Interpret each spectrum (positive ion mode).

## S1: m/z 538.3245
High (33-100%): m/z 70.064 [C4H8N+] 86.096 [C5H12N+] 215.139 [C10H19N2O3+]
Mid (8-33%): m/z 72.081 [C4H10N+] 84.043 216.141
Low (0-8%): m/z 116.071 [C5H10NO2+] 120.081 [C8H10N+] 129.103 [C6H13N2O+] 183.150 [C10H19N2O+]
Interpretation: C26H44N5O7+; most likely C26H43N5O7 as [M+H]+. No structure assigned. (p = 0.94). RT 9.8 min.

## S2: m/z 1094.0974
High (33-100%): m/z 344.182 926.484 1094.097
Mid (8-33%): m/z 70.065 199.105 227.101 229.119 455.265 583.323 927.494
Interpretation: No annotation. RT 11.3 min.

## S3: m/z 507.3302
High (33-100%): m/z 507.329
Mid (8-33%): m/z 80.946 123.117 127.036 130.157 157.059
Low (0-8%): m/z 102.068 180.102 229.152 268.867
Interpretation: Not annotated. RT 17.4 min.

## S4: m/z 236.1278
High (33-100%): m/z 120.081 [C8H10N+]
Mid (8-33%): m/z 71.049 [C4H7O+] 103.055 [C8H7+] 166.087 [C9H12NO2+]
Low (0-8%): m/z 77.038 121.085
Interpretation: Formula C13H17NO3, ion [M+H]+. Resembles Phe-C4:0 (CCCC(=O)NC(Cc1ccccc1)C(=O)O) but not peak for peak; possibly an isomer. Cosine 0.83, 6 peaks. RT 10.1 min.

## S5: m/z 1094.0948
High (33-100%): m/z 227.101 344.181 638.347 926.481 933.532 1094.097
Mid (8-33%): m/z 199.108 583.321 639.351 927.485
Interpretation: No confident match or formula. RT 11.4 min.

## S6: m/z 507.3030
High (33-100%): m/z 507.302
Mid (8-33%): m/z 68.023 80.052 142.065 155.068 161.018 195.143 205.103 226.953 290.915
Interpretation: Not annotated. RT 17.3 min.

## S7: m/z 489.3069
High (33-100%): m/z 70.065 [C4H8N+] 86.096 [C5H12N+]
Mid (8-33%): m/z 116.071 [C5H10NO2+] 120.081 [C8H10N+] 183.150 [C10H19N2O+] 211.144 [C11H19N2O2+] 245.128 [C14H17N2O2+]
Low (0-8%): m/z 72.081 [C4H10N+] 217.135 342.240 [C17H32N3O4+]
Interpretation: C26H41N4O5+; most likely C26H40N4O5 as [M+H]+. No structure assigned. Class: Polypeptides. (p = 0.95). RT 9.9 min.
Ranked candidates for C26H40N4O5 [M+H]+: CCC(C)C(NC(=O)C(NC(=O)C1CCCN1C(=O)C(N)Cc1ccccc1)C(C)CC)C(=O)O (in silico), p=0.08; CCC(C)C(NC(=O)C1CCCN1C(=O)C(N)Cc1ccccc1)C(=O)NC(CC(C)C)C(=O)O (in silico), p=0.04; CCC(C)C(NC(=O)C(CC(C)C)NC(=O)C1CCCN1C(=O)C(N)Cc1ccccc1)C(=O)O (in silico), p=0.03; not listed, p=0.85

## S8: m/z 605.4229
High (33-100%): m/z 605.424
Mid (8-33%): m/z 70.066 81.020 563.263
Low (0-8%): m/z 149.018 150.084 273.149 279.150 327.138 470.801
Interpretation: Not annotated. RT 17.7 min.

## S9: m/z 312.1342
High (33-100%): m/z 129.070 [C10H9+] 156.081 [C11H10N+] 295.107 [C17H15N2O3+] 312.134 [C17H18N3O3+ precursor]
Mid (8-33%): m/z 128.061 [C10H8+•] 144.080 [C10H10N+] 154.066 170.096 [C12H12N+] 188.071 [C11H10NO2+] 296.113
Interpretation: C17H18N3O3+; most likely C17H17N3O3 as [M+H]+. No structure assigned. (p = 0.85). RT 10.4 min.

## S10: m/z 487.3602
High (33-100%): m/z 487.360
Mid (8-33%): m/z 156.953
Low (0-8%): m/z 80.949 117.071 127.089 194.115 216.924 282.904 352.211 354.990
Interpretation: No annotation. RT 18.6 min.

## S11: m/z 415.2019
High (33-100%): m/z 371.140 [C23H19N2O3+] 415.201 [C26H27N2O3+ precursor]
Mid (8-33%): m/z 77.040 119.086 [C9H11+] 171.001 270.089 316.090 327.089 [C21H13NO3+•] 342.098 372.145
Interpretation: Ion formula C26H27N2O3+; adduct and structure open. (p = 0.94). RT 12.9 min.

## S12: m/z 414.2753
High (33-100%): m/z 144.081 [C10H10N+] 168.081 [C12H10N+] 180.081 [C13H10N+] 397.247
Mid (8-33%): m/z 130.066 [C9H8N+] 154.064 324.232 [C22H30NO+] 334.217 [C23H28NO+] 341.258 [C22H33N2O+] 414.277 [C24H36N3O3+ precursor]
Interpretation: C24H36N3O3+; most likely C24H35N3O3 as [M+H]+. No structure assigned. (p = 0.93). RT 11.3 min.
Ranked candidates for C24H35N3O3 [M+H]+: NC(=O)CCCCCCCCCCCC1NC(C(=O)O)Cc2c1[nH]c1ccccc21 (in silico), p=0.17; not listed, p=0.83

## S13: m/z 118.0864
High (33-100%): m/z 72.080 [C4H10N+]
Mid (8-33%): m/z 56.058 73.085 77.021 77.038 118.090
Interpretation: Ion formula C5H12NO2+; adduct and structure open. Class: Carboxylic acids and derivatives. (p = 1.00). RT 12.0 min.

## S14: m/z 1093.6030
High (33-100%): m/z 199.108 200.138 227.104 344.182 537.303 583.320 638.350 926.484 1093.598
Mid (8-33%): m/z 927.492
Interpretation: Unassigned. RT 11.1 min.

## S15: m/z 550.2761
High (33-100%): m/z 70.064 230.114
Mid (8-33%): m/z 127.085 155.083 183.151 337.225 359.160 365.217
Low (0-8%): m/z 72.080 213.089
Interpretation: No confident match or formula. RT 11.6 min.

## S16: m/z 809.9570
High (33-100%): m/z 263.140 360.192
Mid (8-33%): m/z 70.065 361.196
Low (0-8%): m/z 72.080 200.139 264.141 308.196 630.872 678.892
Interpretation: Not annotated. RT 10.7 min.

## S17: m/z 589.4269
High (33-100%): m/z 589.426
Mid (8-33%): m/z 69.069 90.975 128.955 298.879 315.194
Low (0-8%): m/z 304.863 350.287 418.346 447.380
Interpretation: Unassigned. RT 19.2 min.

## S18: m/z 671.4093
High (33-100%): m/z 70.065 [C4H8N+] 360.193 [C19H26N3O4+]
Mid (8-33%): m/z 72.080 [C4H10N+] 86.096 [C5H12N+] 185.166 [C10H21N2O+] 213.159 263.139 [C14H19N2O3+] 361.196
Low (0-8%): m/z 84.043 264.141
Interpretation: C35H55N6O7+; most likely C35H54N6O7 as [M+H]+. No structure assigned. Class: Polypeptides. (p = 0.91). RT 10.0 min.

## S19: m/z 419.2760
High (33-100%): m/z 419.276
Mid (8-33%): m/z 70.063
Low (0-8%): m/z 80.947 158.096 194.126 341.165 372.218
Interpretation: No confident match or formula. RT 17.4 min.

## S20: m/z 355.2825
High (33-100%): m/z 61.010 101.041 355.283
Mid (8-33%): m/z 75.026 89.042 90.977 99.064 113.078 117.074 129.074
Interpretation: Not annotated. RT 18.5 min.

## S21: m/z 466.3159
High (33-100%): m/z 133.102 [C10H13+] 145.102 [C11H13+] 183.118 319.241 [C24H31+] 337.254 [C24H33O+] 412.284 [C26H38NO3+] 413.288
Mid (8-33%): m/z 81.071 [C6H9+] 93.070 [C7H9+] 171.119
Interpretation: Ion formula C26H44NO6+; adduct and structure open. Class: Steroids and steroid derivatives. (p = 1.00). RT 12.1 min.

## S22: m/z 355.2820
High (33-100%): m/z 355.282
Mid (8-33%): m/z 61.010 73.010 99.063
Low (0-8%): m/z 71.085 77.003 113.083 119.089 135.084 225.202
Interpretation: Unassigned. RT 18.4 min.

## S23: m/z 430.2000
High (33-100%): m/z 70.065 [C4H8N+]
Mid (8-33%): m/z 61.010 [C2H5S+] 174.058 [C7H12NO2S+] 229.155 [C11H21N2O3+]
Low (0-8%): m/z 71.070 72.080 [C4H10N+] 86.097 [C5H12N+] 116.071 [C5H10NO2+] 148.063 202.052
Interpretation: C19H32N3O6S+; most likely C19H31N3O6S as [M+H]+. No structure assigned. (p = 0.91). RT 10.4 min.

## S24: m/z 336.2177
High (33-100%): m/z 136.075 [C8H10NO+] 165.054 [C9H9O3+] 182.082 [C9H12NO3+]
Mid (8-33%): m/z 71.084 91.054 [C7H7+] 119.050
Low (0-8%): m/z 57.070 [C4H9+] 95.050 123.045 [C7H7O2+] 137.078
Interpretation: Level 3: C19H29NO4 | [M+H]+ | C10:0 N-Acyl Tyrosine or isomer | CCCCCCCCCC(=O)NC(Cc1ccc(O)cc1)C(=O)O. (Carboxylic acids and derivatives). RT 13.7 min.

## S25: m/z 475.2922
High (33-100%): m/z 70.065 [C4H8N+]
Mid (8-33%): m/z 72.080 [C4H10N+] 86.096 [C5H12N+] 120.081 [C8H10N+] 169.134 [C9H17N2O+] 183.150 [C10H19N2O+] 197.130 [C10H17N2O2+] 211.144 [C11H19N2O2+] 217.135 229.154 [C11H21N2O3+]
Interpretation: C25H39N4O5+; most likely C25H38N4O5 as [M+H]+. No structure assigned. Class: Polypeptides. (p = 0.92). RT 9.3 min.
Ranked candidates for C25H38N4O5 [M+H]+: CC(C)CC(NC(=O)C1CCCN1C(=O)C(N)C(C)C)C(=O)NC(Cc1ccccc1)C(=O)O (in silico), p=0.09; CCC(C)C(NC(=O)C1CCCN1C(=O)C(N)C(C)C)C(=O)NC(Cc1ccccc1)C(=O)O (in silico), p=0.04; not listed, p=0.87

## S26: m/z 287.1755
High (33-100%): m/z 72.080 [C4H10N+] 130.065 [C9H8N+] 143.074 144.081 [C10H10N+] 156.081 [C11H10N+] 167.074 [C12H9N+•] 168.081 [C12H10N+] 210.127 [C15H16N+] 214.159 [C15H20N+] 270.149 [C17H20NO2+]
Interpretation: C17H23N2O2+; most likely C17H22N2O2 as [M+H]+. No structure assigned. (p = 0.92). RT 10.2 min.
Ranked candidates for C17H22N2O2 [M+H]+: CCCCCC1NC(C(=O)O)Cc2c1[nH]c1ccccc21, p=0.44; CCC(CC)C1NC(C(=O)O)Cc2c1[nH]c1ccccc21, p=0.05; COC(=O)C1Cc2c([nH]c3ccccc23)C(CC(C)C)N1, p=0.04; CC(C)CCC1NC(C(=O)O)Cc2c1[nH]c1ccccc21 (in silico), p=0.03; not listed, p=0.44

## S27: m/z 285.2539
High (33-100%): m/z 72.080 [C4H10N+] 89.107 [C4H13N2+] 197.154 [C12H21O2+]
Mid (8-33%): m/z 73.065 [C4H9O+] 98.061 268.227 [C16H30NO2+]
Low (0-8%): m/z 73.084 155.143 [C10H19O+] 198.158 269.233
Interpretation: C16H33N2O2+; most likely C16H32N2O2 as [M+H]+. No structure assigned. (p = 0.97). RT 11.7 min.
Ranked candidates for C16H32N2O2 [M+H]+: CCCCCCCCCC(=O)CC(=O)NCCCCN (in silico), p=0.22; not listed, p=0.78

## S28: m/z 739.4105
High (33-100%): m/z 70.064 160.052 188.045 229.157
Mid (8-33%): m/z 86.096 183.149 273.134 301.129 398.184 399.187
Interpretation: Not annotated. RT 12.8 min.

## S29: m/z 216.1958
High (33-100%): m/z 170.190 [C11H24N+]
Mid (8-33%): m/z 69.070 [C5H9+] 83.085 [C6H11+] 171.195
Low (0-8%): m/z 55.054 [C4H7+] 72.081 [C4H10N+] 84.089 90.054 [C3H8NO2+] 150.983 158.072
Interpretation: C12H26NO2+; most likely C12H25NO2 as [M+H]+. No structure assigned. Class: Carboxylic acids and derivatives. (p = 0.95). RT 11.6 min.
Ranked candidates for C12H25NO2 [M+H]+: 2-aminododecanoic acid, CCCCCCCCCCC(N)C(=O)O, p=0.46; CC(C)CCCCCCCC(N)C(=O)O (in silico), p=0.08; not listed, p=0.46

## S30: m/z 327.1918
High (33-100%): m/z 116.071 [C5H10NO2+]
Mid (8-33%): m/z 70.065 [C4H8N+] 86.096 [C5H12N+] 184.133 [C10H18NO2+]
Low (0-8%): m/z 117.074
Interpretation: C16H27N2O5+; most likely C16H26N2O5 as [M+H]+. No structure assigned. (p = 0.97). RT 11.5 min.

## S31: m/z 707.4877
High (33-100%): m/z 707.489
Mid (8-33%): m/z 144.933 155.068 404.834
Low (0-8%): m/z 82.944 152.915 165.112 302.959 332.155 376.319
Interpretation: Unassigned. RT 18.4 min.

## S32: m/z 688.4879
High (33-100%): m/z 547.469 549.491
Mid (8-33%): m/z 55.054 [C4H7+] 59.049 [C3H7O+] 69.069 71.083 95.086 [C7H11+] 109.103 131.065 548.478
Interpretation: PE 32:2, C37H70NO8P, [M+H]+; phosphatidylethanolamine by its class-specific fragments. RT 19.3 min.

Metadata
Species: Pseudomonas aeruginosa
Mass spectrometer: timsTOF Pro
Run details: method: reversed-phase C18 LC-MS, ESI positive, timsTOF Pro; time: grown to OD600 about 2; medium: LB medium; extract: methanol; strain: isolate CH2682; material: bacterial cell pellet
Dataset: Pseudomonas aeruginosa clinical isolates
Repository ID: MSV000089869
